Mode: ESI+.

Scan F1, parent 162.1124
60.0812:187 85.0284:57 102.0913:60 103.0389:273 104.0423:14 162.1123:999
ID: Ion formula C7H16NO3+; adduct and structure open. Elutes at 18 s.
Assigned peaks: 162.1123 C7H16NO3+ precursor; 103.0389 C4H7O3+ (C3H9N lost); 102.0913 C5H12NO+ (C2H4O2 lost); 85.0284 C4H5O2+ (C3H11NO lost); 60.0812 C3H10N+

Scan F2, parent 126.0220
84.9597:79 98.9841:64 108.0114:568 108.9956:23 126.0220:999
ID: Best structure, with high confidence: Taurine, NCCS(=O)(=O)O (C2H7NO3S, [M+H]+). Class: Organic sulfonic acids and derivatives. Elutes at 24 s.
Assigned peaks: 126.0220 C2H8NO3S+ precursor; 108.9956 C2H5O3S+ (NH3 lost); 108.0114 C2H6NO2S+ (H2O lost)
Ranked candidates for C2H7NO3S [M+H]+: Taurine, NCCS(=O)(=O)O, p=94%; something else, p=6%

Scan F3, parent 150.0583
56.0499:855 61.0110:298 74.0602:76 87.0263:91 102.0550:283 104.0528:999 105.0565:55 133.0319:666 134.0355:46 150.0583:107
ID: C5H11NO2S, seen as [M+H]+. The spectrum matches Methionine, O=C(O)C(N)CCSC (MSI level 2). (Carboxylic acids and derivatives). Elutes at 25 s.
Assigned peaks: 150.0583 C5H12NO2S+ precursor; 133.0319 C5H9O2S+ (NH3 lost); 104.0528 C4H10NS+ (CH2O2 lost); 102.0550 C4H8NO2+ (CH4S lost); 87.0263 C4H7S+ (CH5NO2 lost); 74.0602 C3H8NO+ (C2H4OS lost); 61.0110 C2H5S+ (C3H7NO2 lost); 56.0499 C3H6N+ (C2H6O2S lost)

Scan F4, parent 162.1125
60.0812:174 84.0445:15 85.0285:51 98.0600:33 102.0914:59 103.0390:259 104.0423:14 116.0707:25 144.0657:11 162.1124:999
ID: Ion formula C7H16NO3+; adduct and structure open. Elutes at 39 s.
Assigned peaks: 162.1124 C7H16NO3+ precursor; 116.0707 C5H10NO2+ (C2H6O lost); 103.0390 C4H7O3+ (C3H9N lost); 102.0914 C5H12NO+ (C2H4O2 lost); 98.0600 C5H8NO+ (C2H8O2 lost); 85.0285 C4H5O2+ (C3H11NO lost); 84.0445 C4H6NO+ (C3H10O2 lost); 60.0812 C3H10N+

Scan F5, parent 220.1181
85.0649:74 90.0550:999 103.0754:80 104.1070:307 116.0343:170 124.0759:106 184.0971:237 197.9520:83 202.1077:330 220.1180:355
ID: [M+H]+ of pantothenic acid (C9H17NO5); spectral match. CC(C)(CO)C(O)C(=O)NCCC(=O)O. Compound class: Organooxygen compounds. Elutes at 41 s.
Assigned peaks: 220.1180 C9H18NO5+ precursor; 202.1077 C9H16NO4+ (H2O lost); 184.0971 C9H14NO3+ (2 H2O lost); 124.0759 C7H10NO+ (C2H8O4 lost); 116.0343 C4H6NO3+; 103.0754 C5H11O2+; 90.0550 C3H8NO2+; 85.0649 C5H9O+

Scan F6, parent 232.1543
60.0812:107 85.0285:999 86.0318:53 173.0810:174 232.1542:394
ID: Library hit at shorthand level: CAR 4:0 | C11H21NO4 | [M+H]+. (acylcarnitine). Elutes at 43 s.
Assigned peaks: 232.1542 C11H22NO4+ precursor; 173.0810 C8H13O4+ (C3H9N lost); 85.0285 C4H5O2+; 60.0812 C3H10N+

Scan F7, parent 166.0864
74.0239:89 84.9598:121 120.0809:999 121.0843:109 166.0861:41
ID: Ion formula C9H12NO2+; adduct and structure open. Class: Carboxylic acids and derivatives. Elutes at 44 s.
Assigned peaks: 166.0861 C9H12NO2+ precursor; 120.0809 C8H10N+ (CH2O2 lost); 74.0239 C2H4NO2+ (C7H8 lost)

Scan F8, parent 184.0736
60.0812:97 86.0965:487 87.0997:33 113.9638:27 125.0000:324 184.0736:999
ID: [M]+ of Phosphocholine (C5H15NO4P); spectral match. C(C[N+](C)(C)C)OP(=O)(O)O. Class: Organic nitrogen compounds > Organonitrogen compounds. Elutes at 47 s.
Assigned peaks: 184.0736 C5H15NO4P+ precursor; 125.0000 C2H6O4P+ (C3H9N lost); 86.0965 C5H12N+ (H3PO4 lost); 60.0812 C3H10N+ protonated trimethylamine

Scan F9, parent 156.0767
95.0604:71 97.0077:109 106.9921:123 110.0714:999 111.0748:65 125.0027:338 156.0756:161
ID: Best structure, with high confidence: histidine, NC(Cc1c[nH]cn1)C(=O)O (C6H9N3O2, [M+H]+). Class: Carboxylic acids and derivatives. Elutes at 49 s.
Assigned peaks: 156.0756 C6H10N3O2+ precursor; 110.0714 C5H8N3+ histidine immonium; 95.0604 C5H7N2+ (CH3NO2 lost)
Ranked candidates for C6H9N3O2 [M+H]+: histidine, NC(Cc1c[nH]cn1)C(=O)O, p=94%; something else, p=6%

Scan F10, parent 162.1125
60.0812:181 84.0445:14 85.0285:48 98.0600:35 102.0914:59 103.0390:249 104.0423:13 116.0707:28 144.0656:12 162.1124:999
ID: Ion formula C7H16NO3+; adduct and structure open. Elutes at 49 s.
Assigned peaks: 162.1124 C7H16NO3+ precursor; 116.0707 C5H10NO2+ (C2H6O lost); 103.0390 C4H7O3+ (C3H9N lost); 102.0914 C5H12NO+ (C2H4O2 lost); 98.0600 C5H8NO+ (C2H8O2 lost); 85.0285 C4H5O2+ (C3H11NO lost); 84.0445 C4H6NO+ (C3H10O2 lost); 60.0812 C3H10N+

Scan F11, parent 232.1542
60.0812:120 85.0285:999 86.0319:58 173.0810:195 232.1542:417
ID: Lipid CAR 4:0 (C11H21NO4, [M+H]+), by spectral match. Class: acylcarnitine. Elutes at 54 s.
Assigned peaks: 232.1542 C11H22NO4+ precursor; 173.0810 C8H13O4+ (C3H9N lost); 85.0285 C4H5O2+; 60.0812 C3H10N+

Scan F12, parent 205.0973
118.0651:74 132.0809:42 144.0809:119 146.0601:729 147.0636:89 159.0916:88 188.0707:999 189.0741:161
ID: [M+H]+ of Tryptophan (C11H12N2O2); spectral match. NC(Cc1c[nH]c2ccccc12)C(=O)O Could also be O=C(O)CNCc1c[nH]c2ccccc12. (Indoles and derivatives). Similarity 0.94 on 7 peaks. Elutes at 62 s.
Assigned peaks: 188.0707 C11H10NO2+ (NH3 lost); 159.0916 C10H11N2+ (CH2O2 lost); 146.0601 C9H8NO+ (C2H5NO lost); 144.0809 C10H10N+ (CH3NO2 lost); 132.0809 C9H10N+ (C2H3NO2 lost); 118.0651 C8H8N+ (C3H5NO2 lost)

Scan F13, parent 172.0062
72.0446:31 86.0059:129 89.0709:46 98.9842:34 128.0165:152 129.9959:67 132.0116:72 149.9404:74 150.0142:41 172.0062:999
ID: Ion C6H6NO3S+, likely [M+H]+ of C6H5NO3S; structure open. Elutes at 65 s.
Assigned peaks: 172.0062 C6H6NO3S+ precursor; 129.9959 C4H4NO2S+ (C2H2O lost); 128.0165 C5H6NOS+ (CO2 lost); 86.0059 C3H4NS+ (C3H2O3 lost); 72.0446 C3H6NO+ (C3O2S lost)
Ranked candidates for C6H5NO3S [M+H]+: 2-acetyl-1,3-thiazole-5-carboxylic acid, CC(=O)c1ncc(C(=O)O)s1, p=30%; something else, p=70%

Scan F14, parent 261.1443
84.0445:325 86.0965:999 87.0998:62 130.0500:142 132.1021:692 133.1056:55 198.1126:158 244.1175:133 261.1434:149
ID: [M+H]+, C11H20N2O5, C(CC(N)C(=O)O)C(O)=NC(CC(C)C)C(=O)O, gamma-Glutamylleucine [level 2] Regioisomers cannot be ruled out by MS2. (Organic acids and derivatives / Carboxylic acids and derivatives). Elutes at 68 s.
Assigned peaks: 261.1434 C11H21N2O5+ precursor; 244.1175 C11H18NO5+ (NH3 lost); 198.1126 C10H16NO3+ (CH5NO2 lost); 132.1021 C6H14NO2+; 130.0500 C5H8NO3+; 86.0965 C5H12N+; 84.0445 C4H6NO+

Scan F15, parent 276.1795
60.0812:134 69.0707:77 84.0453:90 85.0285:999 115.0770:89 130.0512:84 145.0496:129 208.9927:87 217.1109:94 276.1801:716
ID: Fragments are those of a acylcarnitine. Mass fits CAR 6:0;O, C13H25NO5, as [M+H]+. Elutes at 71 s.
Assigned peaks: 276.1801 C13H26NO5+ precursor; 145.0496 C6H9O4+; 85.0285 C4H5O2+; 84.0453 C4H6NO+; 69.0707 C5H9+; 60.0812 C3H10N+

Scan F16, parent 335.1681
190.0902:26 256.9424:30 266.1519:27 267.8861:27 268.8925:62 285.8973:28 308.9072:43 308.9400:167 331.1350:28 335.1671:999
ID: Not annotated. Elutes at 78 s.

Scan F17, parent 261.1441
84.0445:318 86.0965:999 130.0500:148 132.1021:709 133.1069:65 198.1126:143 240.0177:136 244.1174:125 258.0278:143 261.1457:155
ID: gamma-Glutamylleucine, C11H20N2O5, [M+H]+, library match (level 2). SMILES CC(C)CC(N=C(O)CCC(N)C(=O)O)C(=O)O Stereochemistry is not determined. Class: Carboxylic acids and derivatives. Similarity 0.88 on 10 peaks. Elutes at 78 s.
Assigned peaks: 261.1457 C11H21N2O5+ precursor; 244.1174 C11H18NO5+ (NH3 lost); 198.1126 C10H16NO3+ (CH5NO2 lost); 132.1021 C6H14NO2+; 130.0500 C5H8NO3+; 86.0965 C5H12N+; 84.0445 C4H6NO+

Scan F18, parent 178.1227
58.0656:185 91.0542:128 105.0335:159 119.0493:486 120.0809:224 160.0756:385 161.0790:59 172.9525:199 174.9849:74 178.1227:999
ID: Ion formula C11H16NO+; adduct and structure open. Class: Benzene and substituted derivatives. Elutes at 91 s.
Assigned peaks: 178.1227 C11H16NO+ precursor; 120.0809 C8H10N+ (C3H6O lost); 119.0493 C8H7O+ (C3H9N lost); 105.0335 C7H5O+ (C4H11N lost); 91.0542 C7H7+ (C4H9NO lost); 58.0656 C3H8N+
Ranked candidates for C11H16NO [M]+: (2-formylphenyl)methyl-trimethylazanium, C[N+](C)(C)Cc1ccccc1C=O, p=28%; (3-formylphenyl)methyl-trimethylazanium, C[N+](C)(C)Cc1cccc(C=O)c1, p=22%; trimethyl(phenacyl)azanium, C[N+](C)(C)CC(=O)c1ccccc1, p=10%; something else, p=40%

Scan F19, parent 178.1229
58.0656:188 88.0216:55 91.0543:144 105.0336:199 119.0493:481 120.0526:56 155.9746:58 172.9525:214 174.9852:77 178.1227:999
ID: Ion formula C11H16NO+; adduct and structure open. Class: Benzene and substituted derivatives. Elutes at 101 s.
Assigned peaks: 178.1227 C11H16NO+ precursor; 119.0493 C8H7O+ (C3H9N lost); 105.0336 C7H5O+ (C4H11N lost); 91.0543 C7H7+ (C4H9NO lost); 58.0656 C3H8N+
Ranked candidates for C11H16NO [M]+: (2-formylphenyl)methyl-trimethylazanium, C[N+](C)(C)Cc1ccccc1C=O, p=28%; (3-formylphenyl)methyl-trimethylazanium, C[N+](C)(C)Cc1cccc(C=O)c1, p=22%; trimethyl(phenacyl)azanium, C[N+](C)(C)CC(=O)c1ccccc1, p=10%; something else, p=40%

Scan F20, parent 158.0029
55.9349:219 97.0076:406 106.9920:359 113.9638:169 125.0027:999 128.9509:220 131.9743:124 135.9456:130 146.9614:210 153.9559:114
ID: Unassigned. Elutes at 104 s.

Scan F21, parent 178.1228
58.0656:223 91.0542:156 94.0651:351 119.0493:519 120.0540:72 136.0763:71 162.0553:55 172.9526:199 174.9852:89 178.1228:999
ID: Ion C11H16NO+, likely [M+H]+ of C11H15NO; structure open. Elutes at 112 s.
Assigned peaks: 178.1228 C11H16NO+ precursor; 136.0763 C8H10NO+ (C3H6 lost); 119.0493 C8H7O+ (C3H9N lost); 94.0651 C6H8N+ (C5H8O lost); 91.0542 C7H7+ (C4H9NO lost); 58.0656 C3H8N+
Ranked candidates for C11H15NO [M+H]+: N-(4-propan-2-ylphenyl)acetamide, CC(=O)Nc1ccc(C(C)C)cc1, p=9%; 3-methyl-N-phenylbutanamide, CC(C)CC(=O)Nc1ccccc1, p=7%; 4-methyl-N-propan-2-ylbenzamide, Cc1ccc(C(=O)NC(C)C)cc1, p=4%; something else, p=80%

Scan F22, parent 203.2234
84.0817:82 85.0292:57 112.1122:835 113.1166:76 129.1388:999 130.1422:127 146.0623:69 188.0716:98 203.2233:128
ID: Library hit: Spermine; C10H26N4; [M+H]+; NCCCNCCCCNCCCN. Compound class: Organonitrogen compounds. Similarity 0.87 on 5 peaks. Elutes at 114 s.
Assigned peaks: 203.2233 C10H27N4+ precursor; 129.1388 C7H17N2+ (C3H10N2 lost); 84.0817 C5H10N+

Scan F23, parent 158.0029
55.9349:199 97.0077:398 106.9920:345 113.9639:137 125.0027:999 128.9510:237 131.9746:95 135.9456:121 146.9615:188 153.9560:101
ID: Unknown. Elutes at 117 s.

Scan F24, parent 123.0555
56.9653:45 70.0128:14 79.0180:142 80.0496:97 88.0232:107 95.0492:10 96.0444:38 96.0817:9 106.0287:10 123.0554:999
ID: Ion C6H7N2O+, likely [M+H]+ of C6H6N2O; structure open. Class: Pyridines and derivatives. Elutes at 120 s.
Assigned peaks: 123.0554 C6H7N2O+ precursor; 106.0287 C6H4NO+ (NH3 lost); 96.0444 C5H6NO+ (HCN lost); 80.0496 C5H6N+ (HNCO lost); 79.0180 C5H3O+ (CH4N2 lost)
Ranked candidates for C6H6N2O [M+H]+: Nicotinamide, NC(=O)c1cccnc1, p=41%; something else, p=59%

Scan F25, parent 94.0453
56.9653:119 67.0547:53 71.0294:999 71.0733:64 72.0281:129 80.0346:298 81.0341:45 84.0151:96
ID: Unassigned. Elutes at 122 s.

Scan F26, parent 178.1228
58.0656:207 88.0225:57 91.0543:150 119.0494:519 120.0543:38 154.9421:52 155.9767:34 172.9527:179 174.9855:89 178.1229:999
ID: Ion formula C11H16NO+; adduct and structure open. Class: Benzene and substituted derivatives. Elutes at 125 s.
Assigned peaks: 178.1229 C11H16NO+ precursor; 119.0494 C8H7O+ (C3H9N lost); 91.0543 C7H7+ (C4H9NO lost); 58.0656 C3H8N+
Ranked candidates for C11H16NO [M]+: (2-formylphenyl)methyl-trimethylazanium, C[N+](C)(C)Cc1ccccc1C=O, p=28%; (3-formylphenyl)methyl-trimethylazanium, C[N+](C)(C)Cc1cccc(C=O)c1, p=22%; trimethyl(phenacyl)azanium, C[N+](C)(C)CC(=O)c1ccccc1, p=10%; something else, p=40%

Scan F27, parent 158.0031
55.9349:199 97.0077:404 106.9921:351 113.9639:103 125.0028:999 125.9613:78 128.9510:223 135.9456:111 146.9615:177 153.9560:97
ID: No annotation. Elutes at 128 s.

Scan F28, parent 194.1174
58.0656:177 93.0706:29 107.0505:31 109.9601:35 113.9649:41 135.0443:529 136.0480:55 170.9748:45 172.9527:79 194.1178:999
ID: Ion formula C11H16NO2+; adduct and structure open. Elutes at 139 s.
Assigned peaks: 194.1178 C11H16NO2+ precursor; 135.0443 C8H7O2+ (C3H9N lost); 107.0505 C7H7O+ (C4H9NO lost); 93.0706 C7H9+; 58.0656 C3H8N+
Ranked candidates for C11H16NO2 [M]+: (4-carboxyphenyl)methyl-trimethylazanium, C[N+](C)(C)Cc1ccc(C(=O)O)cc1, p=15%; C[N+](C)(C)CC(=O)c1ccc(O)cc1 (in silico), p=7%; something else, p=78%

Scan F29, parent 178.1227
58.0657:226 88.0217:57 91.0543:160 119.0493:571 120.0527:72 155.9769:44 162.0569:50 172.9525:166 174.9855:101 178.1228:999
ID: Ion formula C11H16NO+; adduct and structure open. Class: Benzene and substituted derivatives. Elutes at 141 s.
Assigned peaks: 178.1228 C11H16NO+ precursor; 119.0493 C8H7O+ (C3H9N lost); 91.0543 C7H7+ (C4H9NO lost); 58.0657 C3H8N+
Ranked candidates for C11H16NO [M]+: (2-formylphenyl)methyl-trimethylazanium, C[N+](C)(C)Cc1ccccc1C=O, p=28%; (3-formylphenyl)methyl-trimethylazanium, C[N+](C)(C)Cc1cccc(C=O)c1, p=22%; trimethyl(phenacyl)azanium, C[N+](C)(C)CC(=O)c1ccccc1, p=10%; something else, p=40%

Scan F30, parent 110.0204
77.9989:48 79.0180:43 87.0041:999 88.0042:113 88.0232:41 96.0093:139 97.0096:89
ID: No confident match or formula. Elutes at 142 s.

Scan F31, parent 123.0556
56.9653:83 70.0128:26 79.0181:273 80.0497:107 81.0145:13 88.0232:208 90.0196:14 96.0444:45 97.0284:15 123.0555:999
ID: Ion C6H7N2O+, likely [M+H]+ of C6H6N2O; structure open. Class: Pyridines and derivatives. Elutes at 144 s.
Assigned peaks: 123.0555 C6H7N2O+ precursor; 96.0444 C5H6NO+ (HCN lost); 80.0497 C5H6N+ (HNCO lost); 79.0181 C5H3O+ (CH4N2 lost)
Ranked candidates for C6H6N2O [M+H]+: Nicotinamide, NC(=O)c1cccnc1, p=42%; something else, p=58%

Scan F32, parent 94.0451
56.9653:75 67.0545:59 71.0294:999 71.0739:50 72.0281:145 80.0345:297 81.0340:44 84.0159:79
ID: Unassigned. Elutes at 145 s.

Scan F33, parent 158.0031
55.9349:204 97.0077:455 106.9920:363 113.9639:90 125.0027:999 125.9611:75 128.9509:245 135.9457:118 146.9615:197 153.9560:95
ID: Unknown. Elutes at 151 s.

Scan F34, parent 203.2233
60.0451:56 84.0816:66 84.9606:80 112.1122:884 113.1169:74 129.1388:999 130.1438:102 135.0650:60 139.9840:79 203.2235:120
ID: Putatively Spermine (C10H26N4, [M+H]+): N(CCCN)CCCCNCCCN. Belongs to Organic nitrogen compounds / Organonitrogen compounds. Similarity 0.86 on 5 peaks. Elutes at 152 s.
Assigned peaks: 203.2235 C10H27N4+ precursor; 129.1388 C7H17N2+ (C3H10N2 lost); 84.0816 C5H10N+

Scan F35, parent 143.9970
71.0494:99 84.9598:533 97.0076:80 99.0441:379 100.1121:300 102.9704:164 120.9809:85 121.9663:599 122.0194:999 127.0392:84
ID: No annotation. Elutes at 154 s.

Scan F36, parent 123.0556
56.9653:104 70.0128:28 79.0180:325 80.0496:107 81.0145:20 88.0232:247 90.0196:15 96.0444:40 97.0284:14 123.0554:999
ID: Ion C6H7N2O+, likely [M+H]+ of C6H6N2O; structure open. Class: Pyridines and derivatives. Elutes at 157 s.
Assigned peaks: 123.0554 C6H7N2O+ precursor; 96.0444 C5H6NO+ (HCN lost); 80.0496 C5H6N+ (HNCO lost); 79.0180 C5H3O+ (CH4N2 lost)
Ranked candidates for C6H6N2O [M+H]+: Nicotinamide, NC(=O)c1cccnc1, p=42%; something else, p=58%

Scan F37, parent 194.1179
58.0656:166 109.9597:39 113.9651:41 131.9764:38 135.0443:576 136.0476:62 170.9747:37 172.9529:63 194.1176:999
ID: Ion formula C11H16NO2+; adduct and structure open. Elutes at 160 s.
Assigned peaks: 194.1176 C11H16NO2+ precursor; 135.0443 C8H7O2+ (C3H9N lost); 58.0656 C3H8N+
Ranked candidates for C11H16NO2 [M]+: (4-carboxyphenyl)methyl-trimethylazanium, C[N+](C)(C)Cc1ccc(C(=O)O)cc1, p=15%; C[N+](C)(C)CC(=O)c1ccc(O)cc1 (in silico), p=7%; something else, p=78%

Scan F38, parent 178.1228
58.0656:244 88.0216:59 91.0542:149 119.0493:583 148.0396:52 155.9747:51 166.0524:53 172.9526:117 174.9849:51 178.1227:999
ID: Ion formula C11H16NO+; adduct and structure open. Elutes at 162 s.
Assigned peaks: 178.1227 C11H16NO+ precursor; 119.0493 C8H7O+ (C3H9N lost); 91.0542 C7H7+ (C4H9NO lost); 58.0656 C3H8N+
Ranked candidates for C11H16NO [M]+: (3-formylphenyl)methyl-trimethylazanium, C[N+](C)(C)Cc1cccc(C=O)c1, p=27%; (2-formylphenyl)methyl-trimethylazanium, C[N+](C)(C)Cc1ccccc1C=O, p=27%; trimethyl(phenacyl)azanium, C[N+](C)(C)CC(=O)c1ccccc1, p=16%; (4-formylphenyl)methyl-trimethylazanium, C[N+](C)(C)Cc1ccc(C=O)cc1, p=4%; something else, p=26%

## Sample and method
Organism or sample type: Mus musculus
Acquired on: Q-Exactive
Preparation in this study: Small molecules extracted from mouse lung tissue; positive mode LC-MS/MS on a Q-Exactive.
Treatment: intermittent hypoxia/hypercapnia (IHH)
Material: lung tissue
Genotype: LDLR knockout
Method: positive mode LC-MS/MS, Q-Exactive
Latitude and longitude as deposited: 32.84 N, 117.26 W
Time: 6 weeks
Medium: high-fat diet
Setting: In chamber
Title: Mouse Lung Tissue Extract
